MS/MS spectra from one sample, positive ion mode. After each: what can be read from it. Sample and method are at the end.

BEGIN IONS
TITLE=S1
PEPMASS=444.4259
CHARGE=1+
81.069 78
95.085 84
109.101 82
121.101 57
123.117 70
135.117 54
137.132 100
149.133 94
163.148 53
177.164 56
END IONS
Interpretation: Composition C30H54NO+; not identified further. Class: Prenol lipids. Observed at 957 s.
Chance of each structure: 2,3-Oxidosqualene, CC(C)=CCCC(C)=CCCC(C)=CCCC=C(C)CCC=C(C)CCC1OC1(C)C as [M+NH4]+ 0.26 | CC(C)=CCCC(C)(O)C1CCC2(C)C1CCC1C3(C)CCC(N)C(C)(C)C3CCC12C as [M+H]+ 0.04 | none of these 0.70
Annotated peaks: 81.069: C6H9+ | 95.085: C7H11+ | 109.101: C8H13+ | 121.101: C9H13+ | 123.117: C9H15+ | 135.117: C10H15+ | 137.132: C10H17+ | 149.133: C11H17+ | 163.148: C12H19+ | 177.164: C13H21+

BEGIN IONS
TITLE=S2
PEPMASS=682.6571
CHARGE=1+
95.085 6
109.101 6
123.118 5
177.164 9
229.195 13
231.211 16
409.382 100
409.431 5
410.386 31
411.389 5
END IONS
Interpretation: Ion C46H84NO2+, likely [M+NH4]+ of C46H80O2; structure open. Observed at 1156 s.
Annotated peaks: 95.085: C7H11+ | 109.101: C8H13+ | 123.118: C9H15+ | 177.164: C13H21+ | 229.195: C17H25+ | 231.211: C17H27+ | 409.382: C30H49+

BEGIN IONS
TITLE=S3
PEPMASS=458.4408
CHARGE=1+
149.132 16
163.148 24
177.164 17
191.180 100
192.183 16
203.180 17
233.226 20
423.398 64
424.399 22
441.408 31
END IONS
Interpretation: Composition C31H56NO+; not identified further. Observed at 1069 s.
Annotated peaks: 149.132: C11H17+ | 163.148: C12H19+ | 177.164: C13H21+ | 191.180: C14H23+ | 203.180: C15H23+ | 233.226: C17H29+ | 423.398: C31H51+ loss of H2O + NH3 | 441.408: C31H53O+ loss of NH3

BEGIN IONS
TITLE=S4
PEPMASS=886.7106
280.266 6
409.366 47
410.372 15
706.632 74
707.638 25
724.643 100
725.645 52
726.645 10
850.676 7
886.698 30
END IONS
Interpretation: No confident match or formula. Observed at 958 s.

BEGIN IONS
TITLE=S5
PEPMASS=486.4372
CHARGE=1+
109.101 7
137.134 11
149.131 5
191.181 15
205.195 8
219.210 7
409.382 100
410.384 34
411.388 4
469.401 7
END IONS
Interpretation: Ion C32H56NO2+, likely [M+NH4]+ of C32H52O2; structure open. Class: Prenol lipids. Observed at 1128 s.
Chance of each structure for C32H52O2 [M+NH4]+: lupeol acetate, C=C(C)C1CCC2(C)CCC3(C)C(CCC4C5(C)CCC(OC(C)=O)C(C)(C)C5CCC43C)C12 0.19 | taraxasterol acetate, C=C1CCC2(C)CCC3(C)C(CCC4C5(C)CCC(OC(C)=O)C(C)(C)C5CCC43C)C2C1C 0.12 | Germanicol acetate, CC(=O)OC1CCC2(C)C(CCC3(C)C2CCC2C4=CC(C)(C)CCC4(C)CCC23C)C1(C)C 0.09 | none of these 0.60
Annotated peaks: 109.101: C8H13+ | 137.134: C10H17+ | 149.131: C11H17+ | 191.181: C14H23+ | 205.195: C15H25+ | 219.210: C16H27+ | 409.382: C30H49+ loss of C2H7NO2 | 469.401: C32H53O2+ loss of NH3

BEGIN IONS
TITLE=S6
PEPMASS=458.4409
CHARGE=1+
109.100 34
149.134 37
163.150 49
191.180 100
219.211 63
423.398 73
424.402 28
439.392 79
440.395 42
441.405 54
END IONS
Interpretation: Composition C31H56NO+; not identified further. Observed at 1083 s.
Annotated peaks: 109.100: C8H13+ | 163.150: C12H19+ | 191.180: C14H23+ | 219.211: C16H27+ | 423.398: C31H51+ loss of H2O + NH3 | 441.405: C31H53O+ loss of NH3

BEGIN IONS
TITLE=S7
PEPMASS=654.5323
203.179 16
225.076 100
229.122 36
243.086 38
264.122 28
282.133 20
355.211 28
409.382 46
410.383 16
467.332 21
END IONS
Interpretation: Not annotated. Observed at 1040 s.

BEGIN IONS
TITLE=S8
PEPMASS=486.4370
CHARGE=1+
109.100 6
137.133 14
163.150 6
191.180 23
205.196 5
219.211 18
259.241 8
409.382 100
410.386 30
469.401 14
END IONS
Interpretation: Ion C32H56NO2+, likely [M+NH4]+ of C32H52O2; structure open. Class: Prenol lipids. Observed at 1106 s.
Chance of each structure for C32H52O2 [M+NH4]+: lupeol acetate, C=C(C)C1CCC2(C)CCC3(C)C(CCC4C5(C)CCC(OC(C)=O)C(C)(C)C5CCC43C)C12 0.19 | taraxasterol acetate, C=C1CCC2(C)CCC3(C)C(CCC4C5(C)CCC(OC(C)=O)C(C)(C)C5CCC43C)C2C1C 0.12 | Germanicol acetate, CC(=O)OC1CCC2(C)C(CCC3(C)C2CCC2C4=CC(C)(C)CCC4(C)CCC23C)C1(C)C 0.09 | none of these 0.60
Annotated peaks: 109.100: C8H13+ | 137.133: C10H17+ | 163.150: C12H19+ | 191.180: C14H23+ | 205.196: C15H25+ | 219.211: C16H27+ | 259.241: C19H31+ | 409.382: C30H49+ loss of C2H7NO2 | 469.401: C32H53O2+ loss of NH3

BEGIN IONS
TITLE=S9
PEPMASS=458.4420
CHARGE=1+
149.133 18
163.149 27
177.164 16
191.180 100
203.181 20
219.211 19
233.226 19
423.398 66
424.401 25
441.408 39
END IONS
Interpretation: Composition C31H56NO+; not identified further. Observed at 1071 s.
Annotated peaks: 149.133: C11H17+ | 163.149: C12H19+ | 177.164: C13H21+ | 191.180: C14H23+ | 203.181: C15H23+ | 219.211: C16H27+ | 233.226: C17H29+ | 423.398: C31H51+ loss of H2O + NH3 | 441.408: C31H53O+ loss of NH3

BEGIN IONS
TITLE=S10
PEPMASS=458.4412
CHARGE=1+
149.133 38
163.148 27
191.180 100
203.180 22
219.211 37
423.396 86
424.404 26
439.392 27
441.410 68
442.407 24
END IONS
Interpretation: Composition C31H56NO+; not identified further. Observed at 1085 s.
Annotated peaks: 149.133: C11H17+ | 163.148: C12H19+ | 191.180: C14H23+ | 203.180: C15H23+ | 219.211: C16H27+ | 423.396: C31H51+ loss of H2O + NH3 | 441.410: C31H53O+ loss of NH3 | 442.407: C30H52NO+ loss of CH4

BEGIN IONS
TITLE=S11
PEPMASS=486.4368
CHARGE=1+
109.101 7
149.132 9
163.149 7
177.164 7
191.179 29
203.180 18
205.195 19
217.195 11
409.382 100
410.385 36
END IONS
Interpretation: Ion C32H56NO2+, likely [M+NH4]+ of C32H52O2; structure open. Class: Prenol lipids. Observed at 1146 s.
Chance of each structure for C32H52O2 [M+NH4]+: lupeol acetate, C=C(C)C1CCC2(C)CCC3(C)C(CCC4C5(C)CCC(OC(C)=O)C(C)(C)C5CCC43C)C12 0.19 | taraxasterol acetate, C=C1CCC2(C)CCC3(C)C(CCC4C5(C)CCC(OC(C)=O)C(C)(C)C5CCC43C)C2C1C 0.12 | Germanicol acetate, CC(=O)OC1CCC2(C)C(CCC3(C)C2CCC2C4=CC(C)(C)CCC4(C)CCC23C)C1(C)C 0.09 | none of these 0.60
Annotated peaks: 109.101: C8H13+ | 149.132: C11H17+ | 163.149: C12H19+ | 177.164: C13H21+ | 191.179: C14H23+ | 203.180: C15H23+ | 205.195: C15H25+ | 217.195: C16H25+ | 409.382: C30H49+ loss of C2H7NO2

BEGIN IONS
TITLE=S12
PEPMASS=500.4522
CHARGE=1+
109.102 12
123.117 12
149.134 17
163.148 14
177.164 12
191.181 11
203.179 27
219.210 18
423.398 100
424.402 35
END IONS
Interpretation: Ion C33H58NO2+, likely [M+NH4]+ of C33H54O2; structure open. Observed at 1184 s.
Annotated peaks: 109.102: C8H13+ | 123.117: C9H15+ | 149.134: C11H17+ | 163.148: C12H19+ | 177.164: C13H21+ | 191.181: C14H23+ | 203.179: C15H23+ | 219.210: C16H27+ | 423.398: C31H51+ loss of C2H7NO2

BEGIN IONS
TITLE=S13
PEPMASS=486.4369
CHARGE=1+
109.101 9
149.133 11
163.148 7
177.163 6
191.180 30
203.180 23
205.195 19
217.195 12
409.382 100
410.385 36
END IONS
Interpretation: Ion C32H56NO2+, likely [M+NH4]+ of C32H52O2; structure open. Class: Prenol lipids. Observed at 1147 s.
Chance of each structure for C32H52O2 [M+NH4]+: lupeol acetate, C=C(C)C1CCC2(C)CCC3(C)C(CCC4C5(C)CCC(OC(C)=O)C(C)(C)C5CCC43C)C12 0.19 | taraxasterol acetate, C=C1CCC2(C)CCC3(C)C(CCC4C5(C)CCC(OC(C)=O)C(C)(C)C5CCC43C)C2C1C 0.12 | Germanicol acetate, CC(=O)OC1CCC2(C)C(CCC3(C)C2CCC2C4=CC(C)(C)CCC4(C)CCC23C)C1(C)C 0.09 | none of these 0.60
Annotated peaks: 109.101: C8H13+ | 149.133: C11H17+ | 163.148: C12H19+ | 177.163: C13H21+ | 191.180: C14H23+ | 203.180: C15H23+ | 205.195: C15H25+ | 217.195: C16H25+ | 409.382: C30H49+ loss of C2H7NO2

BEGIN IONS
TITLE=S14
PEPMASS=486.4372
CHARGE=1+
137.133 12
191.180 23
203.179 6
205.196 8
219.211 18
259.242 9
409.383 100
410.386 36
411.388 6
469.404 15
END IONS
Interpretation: Ion C32H56NO2+, likely [M+NH4]+ of C32H52O2; structure open. Class: Prenol lipids. Observed at 1108 s.
Chance of each structure for C32H52O2 [M+NH4]+: lupeol acetate, C=C(C)C1CCC2(C)CCC3(C)C(CCC4C5(C)CCC(OC(C)=O)C(C)(C)C5CCC43C)C12 0.19 | taraxasterol acetate, C=C1CCC2(C)CCC3(C)C(CCC4C5(C)CCC(OC(C)=O)C(C)(C)C5CCC43C)C2C1C 0.12 | Germanicol acetate, CC(=O)OC1CCC2(C)C(CCC3(C)C2CCC2C4=CC(C)(C)CCC4(C)CCC23C)C1(C)C 0.09 | none of these 0.60
Annotated peaks: 137.133: C10H17+ | 191.180: C14H23+ | 203.179: C15H23+ | 205.196: C15H25+ | 219.211: C16H27+ | 259.242: C19H31+ | 409.383: C30H49+ loss of C2H7NO2 | 469.404: C32H53O2+ loss of NH3

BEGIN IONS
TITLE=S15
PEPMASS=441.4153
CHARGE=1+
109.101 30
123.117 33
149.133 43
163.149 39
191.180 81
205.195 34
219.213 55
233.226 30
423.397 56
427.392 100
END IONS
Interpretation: Ion C31H53O+, likely [M+H]+ of C31H52O; structure open. Class: Prenol lipids. Observed at 1067 s.
Annotated peaks: 109.101: C8H13+ | 123.117: C9H15+ | 149.133: C11H17+ | 163.149: C12H19+ | 191.180: C14H23+ | 205.195: C15H25+ | 219.213: C16H27+ | 233.226: C17H29+ | 423.397: C31H51+ loss of H2O | 427.392: C30H51O+ loss of CH2

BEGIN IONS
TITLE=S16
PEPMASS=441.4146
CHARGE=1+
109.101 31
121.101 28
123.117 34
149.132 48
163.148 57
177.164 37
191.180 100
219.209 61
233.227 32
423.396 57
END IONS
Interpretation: Ion C31H53O+, likely [M+H]+ of C31H52O; structure open. Class: Prenol lipids. Observed at 1087 s.
Annotated peaks: 109.101: C8H13+ | 121.101: C9H13+ | 123.117: C9H15+ | 149.132: C11H17+ | 163.148: C12H19+ | 177.164: C13H21+ | 191.180: C14H23+ | 219.209: C16H27+ | 233.227: C17H29+ | 423.396: C31H51+ loss of H2O

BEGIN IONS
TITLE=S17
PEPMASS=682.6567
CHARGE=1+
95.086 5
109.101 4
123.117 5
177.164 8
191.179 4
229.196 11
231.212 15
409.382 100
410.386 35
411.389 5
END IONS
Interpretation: Ion C46H84NO2+, likely [M+NH4]+ of C46H80O2; structure open. Observed at 1154 s.
Annotated peaks: 95.086: C7H11+ | 109.101: C8H13+ | 123.117: C9H15+ | 177.164: C13H21+ | 191.179: C14H23+ | 229.196: C17H25+ | 231.212: C17H27+ | 409.382: C30H49+

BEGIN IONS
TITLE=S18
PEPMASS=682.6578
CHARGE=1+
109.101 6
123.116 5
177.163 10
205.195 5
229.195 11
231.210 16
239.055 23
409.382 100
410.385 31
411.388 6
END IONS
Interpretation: Ion C46H84NO2+, likely [M+NH4]+ of C46H80O2; structure open. Observed at 1124 s.
Annotated peaks: 109.101: C8H13+ | 123.116: C9H15+ | 177.163: C13H21+ | 205.195: C15H25+ | 229.195: C17H25+ | 231.210: C17H27+ | 409.382: C30H49+

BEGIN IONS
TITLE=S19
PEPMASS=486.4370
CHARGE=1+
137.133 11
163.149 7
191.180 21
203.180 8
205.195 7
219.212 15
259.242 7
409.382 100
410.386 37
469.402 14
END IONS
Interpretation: Ion C32H56NO2+, likely [M+NH4]+ of C32H52O2; structure open. Class: Prenol lipids. Observed at 1110 s.
Chance of each structure for C32H52O2 [M+NH4]+: lupeol acetate, C=C(C)C1CCC2(C)CCC3(C)C(CCC4C5(C)CCC(OC(C)=O)C(C)(C)C5CCC43C)C12 0.19 | taraxasterol acetate, C=C1CCC2(C)CCC3(C)C(CCC4C5(C)CCC(OC(C)=O)C(C)(C)C5CCC43C)C2C1C 0.12 | Germanicol acetate, CC(=O)OC1CCC2(C)C(CCC3(C)C2CCC2C4=CC(C)(C)CCC4(C)CCC23C)C1(C)C 0.09 | none of these 0.60
Annotated peaks: 137.133: C10H17+ | 163.149: C12H19+ | 191.180: C14H23+ | 203.180: C15H23+ | 205.195: C15H25+ | 219.212: C16H27+ | 259.242: C19H31+ | 409.382: C30H49+ loss of C2H7NO2 | 469.402: C32H53O2+ loss of NH3

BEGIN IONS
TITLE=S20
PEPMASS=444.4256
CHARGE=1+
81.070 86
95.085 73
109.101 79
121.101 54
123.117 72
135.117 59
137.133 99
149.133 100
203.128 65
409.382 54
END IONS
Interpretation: Composition C30H54NO+; not identified further. Class: Prenol lipids. Observed at 959 s.
Chance of each structure: 2,3-Oxidosqualene, CC(C)=CCCC(C)=CCCC(C)=CCCC=C(C)CCC=C(C)CCC1OC1(C)C as [M+NH4]+ 0.26 | CC(C)=CCCC(C)(O)C1CCC2(C)C1CCC1C3(C)CCC(N)C(C)(C)C3CCC12C as [M+H]+ 0.04 | none of these 0.70
Annotated peaks: 81.070: C6H9+ | 95.085: C7H11+ | 109.101: C8H13+ | 121.101: C9H13+ | 123.117: C9H15+ | 135.117: C10H15+ | 137.133: C10H17+ | 149.133: C11H17+ | 409.382: C30H49+ loss of H2O + NH3

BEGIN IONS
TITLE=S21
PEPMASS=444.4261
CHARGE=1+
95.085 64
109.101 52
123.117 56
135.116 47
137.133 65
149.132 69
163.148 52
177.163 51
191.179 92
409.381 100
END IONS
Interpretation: Composition C30H54NO+; not identified further. Class: Prenol lipids. Observed at 984 s.
Annotated peaks: 95.085: C7H11+ | 109.101: C8H13+ | 123.117: C9H15+ | 135.116: C10H15+ | 137.133: C10H17+ | 149.132: C11H17+ | 163.148: C12H19+ | 177.163: C13H21+ | 191.179: C14H23+ | 409.381: C30H49+ loss of H2O + NH3

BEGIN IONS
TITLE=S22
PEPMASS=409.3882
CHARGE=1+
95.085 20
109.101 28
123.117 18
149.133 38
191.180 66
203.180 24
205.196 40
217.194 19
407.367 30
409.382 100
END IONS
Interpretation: Composition C30H49+; not identified further. Observed at 1176 s.
Annotated peaks: 95.085: C7H11+ | 109.101: C8H13+ | 123.117: C9H15+ | 149.133: C11H17+ | 191.180: C14H23+ | 203.180: C15H23+ | 205.196: C15H25+ | 217.194: C16H25+ | 409.382: C30H49+ precursor

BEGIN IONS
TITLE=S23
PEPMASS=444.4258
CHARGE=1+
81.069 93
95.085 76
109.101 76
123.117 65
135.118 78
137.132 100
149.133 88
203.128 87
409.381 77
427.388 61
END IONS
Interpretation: Composition C30H54NO+; not identified further. Class: Prenol lipids. Observed at 959 s.
Chance of each structure: 2,3-Oxidosqualene, CC(C)=CCCC(C)=CCCC(C)=CCCC=C(C)CCC=C(C)CCC1OC1(C)C as [M+NH4]+ 0.26 | CC(C)=CCCC(C)(O)C1CCC2(C)C1CCC1C3(C)CCC(N)C(C)(C)C3CCC12C as [M+H]+ 0.04 | none of these 0.70
Annotated peaks: 81.069: C6H9+ | 95.085: C7H11+ | 109.101: C8H13+ | 123.117: C9H15+ | 135.118: C10H15+ | 137.132: C10H17+ | 149.133: C11H17+ | 409.381: C30H49+ loss of H2O + NH3 | 427.388: C30H51O+ loss of NH3

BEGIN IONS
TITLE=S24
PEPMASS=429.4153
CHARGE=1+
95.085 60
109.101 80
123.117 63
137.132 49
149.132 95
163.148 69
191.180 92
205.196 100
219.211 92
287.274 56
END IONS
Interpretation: Ion C30H53O+, likely [M+H]+ of C30H52O; structure open. Observed at 990 s.
Chance of each structure for C30H52O [M+H]+: Diplopterol, CC(C)(O)C1CCC2(C)C1CCC1(C)C2CCC2C3(C)CCCC(C)(C)C3CCC21C 0.05 | Epifriedelanol, CC1C(O)CCC2C1(C)CCC1C2(C)CCC2(C)C3CC(C)(C)CCC3(C)CCC12C 0.05 | CC1CCC2(C)CCC3(C)C(CCC4C5(C)C(O)CCC(C)(C)C5CCC43C)C2C1C 0.04 | moretan-29-ol, CC(CO)C1CCC2(C)C1CCC1(C)C2CCC2C3(C)CCCC(C)(C)C3CCC21C 0.04 | Tetrahymanol, CC1(C)CCCC2(C)C1CCC1(C)C2CCC2C3(C)CCC(O)C(C)(C)C3CCC21C 0.03 | none of these 0.79
Annotated peaks: 95.085: C7H11+ | 109.101: C8H13+ | 123.117: C9H15+ | 137.132: C10H17+ | 149.132: C11H17+ | 163.148: C12H19+ | 191.180: C14H23+ | 205.196: C15H25+ | 219.211: C16H27+ | 287.274: C21H35+

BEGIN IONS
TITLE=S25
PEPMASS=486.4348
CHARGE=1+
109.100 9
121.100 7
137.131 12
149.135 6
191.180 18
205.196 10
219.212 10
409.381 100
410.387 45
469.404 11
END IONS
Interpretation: Ion C32H56NO2+, likely [M+NH4]+ of C32H52O2; structure open. Class: Prenol lipids. Observed at 1127 s.
Chance of each structure for C32H52O2 [M+NH4]+: lupeol acetate, C=C(C)C1CCC2(C)CCC3(C)C(CCC4C5(C)CCC(OC(C)=O)C(C)(C)C5CCC43C)C12 0.19 | taraxasterol acetate, C=C1CCC2(C)CCC3(C)C(CCC4C5(C)CCC(OC(C)=O)C(C)(C)C5CCC43C)C2C1C 0.12 | Germanicol acetate, CC(=O)OC1CCC2(C)C(CCC3(C)C2CCC2C4=CC(C)(C)CCC4(C)CCC23C)C1(C)C 0.09 | none of these 0.60
Annotated peaks: 109.100: C8H13+ | 121.100: C9H13+ | 137.131: C10H17+ | 191.180: C14H23+ | 205.196: C15H25+ | 219.212: C16H27+ | 409.381: C30H49+ loss of C2H7NO2 | 469.404: C32H53O2+ loss of NH3

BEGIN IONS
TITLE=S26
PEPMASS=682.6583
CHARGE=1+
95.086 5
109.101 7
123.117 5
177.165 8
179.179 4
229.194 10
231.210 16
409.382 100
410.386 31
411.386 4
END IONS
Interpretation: Ion C46H84NO2+, likely [M+NH4]+ of C46H80O2; structure open. Observed at 1138 s.
Annotated peaks: 95.086: C7H11+ | 109.101: C8H13+ | 123.117: C9H15+ | 177.165: C13H21+ | 229.194: C17H25+ | 231.210: C17H27+ | 409.382: C30H49+

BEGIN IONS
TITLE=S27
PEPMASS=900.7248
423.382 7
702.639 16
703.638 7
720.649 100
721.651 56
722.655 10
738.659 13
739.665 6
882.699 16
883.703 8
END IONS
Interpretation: Unassigned. Observed at 1011 s.

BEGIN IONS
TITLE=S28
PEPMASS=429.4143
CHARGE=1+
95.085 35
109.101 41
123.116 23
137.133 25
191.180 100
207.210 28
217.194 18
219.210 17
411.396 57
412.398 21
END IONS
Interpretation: Ion C30H53O+, likely [M+H]+ of C30H52O; structure open. Observed at 1122 s.
Annotated peaks: 95.085: C7H11+ | 109.101: C8H13+ | 123.116: C9H15+ | 137.133: C10H17+ | 191.180: C14H23+ | 207.210: C15H27+ | 217.194: C16H25+ | 219.210: C16H27+ | 411.396: C30H51+ loss of H2O

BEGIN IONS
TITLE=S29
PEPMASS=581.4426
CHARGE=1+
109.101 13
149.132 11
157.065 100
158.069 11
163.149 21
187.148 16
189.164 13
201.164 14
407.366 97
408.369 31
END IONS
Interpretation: Composition C41H57O2+; not identified further. Observed at 1021 s.
Annotated peaks: 109.101: C8H13+ | 149.132: C11H17+ | 157.065: C11H9O+ | 163.149: C12H19+ | 187.148: C14H19+ | 189.164: C14H21+ | 201.164: C15H21+ | 407.366: C30H47+

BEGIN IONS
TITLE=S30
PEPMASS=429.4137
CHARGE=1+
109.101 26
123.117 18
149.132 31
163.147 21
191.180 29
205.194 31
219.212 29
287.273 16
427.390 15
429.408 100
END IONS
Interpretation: Ion C30H53O+, likely [M+H]+ of C30H52O; structure open. Observed at 989 s.
Chance of each structure for C30H52O [M+H]+: Diplopterol, CC(C)(O)C1CCC2(C)C1CCC1(C)C2CCC2C3(C)CCCC(C)(C)C3CCC21C 0.05 | Epifriedelanol, CC1C(O)CCC2C1(C)CCC1C2(C)CCC2(C)C3CC(C)(C)CCC3(C)CCC12C 0.05 | CC1CCC2(C)CCC3(C)C(CCC4C5(C)C(O)CCC(C)(C)C5CCC43C)C2C1C 0.04 | moretan-29-ol, CC(CO)C1CCC2(C)C1CCC1(C)C2CCC2C3(C)CCCC(C)(C)C3CCC21C 0.04 | Tetrahymanol, CC1(C)CCCC2(C)C1CCC1(C)C2CCC2C3(C)CCC(O)C(C)(C)C3CCC21C 0.03 | none of these 0.79
Annotated peaks: 109.101: C8H13+ | 123.117: C9H15+ | 149.132: C11H17+ | 163.147: C12H19+ | 191.180: C14H23+ | 205.194: C15H25+ | 219.212: C16H27+ | 287.273: C21H35+ | 429.408: C30H53O+ precursor

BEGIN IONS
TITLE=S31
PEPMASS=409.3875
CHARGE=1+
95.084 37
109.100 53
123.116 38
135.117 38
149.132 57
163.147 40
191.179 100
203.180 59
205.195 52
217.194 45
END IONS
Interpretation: Composition C30H49+; not identified further. Observed at 1121 s.
Annotated peaks: 95.084: C7H11+ | 109.100: C8H13+ | 123.116: C9H15+ | 135.117: C10H15+ | 149.132: C11H17+ | 163.147: C12H19+ | 191.179: C14H23+ | 203.180: C15H23+ | 205.195: C15H25+ | 217.194: C16H25+

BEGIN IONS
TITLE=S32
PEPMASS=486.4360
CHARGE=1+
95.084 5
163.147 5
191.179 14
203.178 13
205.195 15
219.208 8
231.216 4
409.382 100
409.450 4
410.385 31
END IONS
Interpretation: Ion C32H56NO2+, likely [M+NH4]+ of C32H52O2; structure open. Class: Prenol lipids. Observed at 1143 s.
Chance of each structure for C32H52O2 [M+NH4]+: lupeol acetate, C=C(C)C1CCC2(C)CCC3(C)C(CCC4C5(C)CCC(OC(C)=O)C(C)(C)C5CCC43C)C12 0.19 | taraxasterol acetate, C=C1CCC2(C)CCC3(C)C(CCC4C5(C)CCC(OC(C)=O)C(C)(C)C5CCC43C)C2C1C 0.12 | Germanicol acetate, CC(=O)OC1CCC2(C)C(CCC3(C)C2CCC2C4=CC(C)(C)CCC4(C)CCC23C)C1(C)C 0.09 | none of these 0.60
Annotated peaks: 95.084: C7H11+ | 163.147: C12H19+ | 191.179: C14H23+ | 203.178: C15H23+ | 205.195: C15H25+ | 219.208: C16H27+ | 409.382: C30H49+ loss of C2H7NO2

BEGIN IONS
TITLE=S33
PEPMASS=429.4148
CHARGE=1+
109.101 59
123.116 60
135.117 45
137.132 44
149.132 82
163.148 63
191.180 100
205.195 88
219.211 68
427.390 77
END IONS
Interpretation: Ion C30H53O+, likely [M+H]+ of C30H52O; structure open. Observed at 993 s.
Chance of each structure for C30H52O [M+H]+: Diplopterol, CC(C)(O)C1CCC2(C)C1CCC1(C)C2CCC2C3(C)CCCC(C)(C)C3CCC21C 0.05 | Epifriedelanol, CC1C(O)CCC2C1(C)CCC1C2(C)CCC2(C)C3CC(C)(C)CCC3(C)CCC12C 0.05 | CC1CCC2(C)CCC3(C)C(CCC4C5(C)C(O)CCC(C)(C)C5CCC43C)C2C1C 0.04 | moretan-29-ol, CC(CO)C1CCC2(C)C1CCC1(C)C2CCC2C3(C)CCCC(C)(C)C3CCC21C 0.04 | Tetrahymanol, CC1(C)CCCC2(C)C1CCC1(C)C2CCC2C3(C)CCC(O)C(C)(C)C3CCC21C 0.03 | none of these 0.79
Annotated peaks: 109.101: C8H13+ | 123.116: C9H15+ | 135.117: C10H15+ | 137.132: C10H17+ | 149.132: C11H17+ | 163.148: C12H19+ | 191.180: C14H23+ | 205.195: C15H25+ | 219.211: C16H27+

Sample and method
Sample origin: Euphorbia abdelkuri
Acquired on: Maxis II q-TOF
Preparation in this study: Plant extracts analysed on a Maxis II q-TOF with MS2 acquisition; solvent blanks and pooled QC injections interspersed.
Data set: Various plant parts
MassIVE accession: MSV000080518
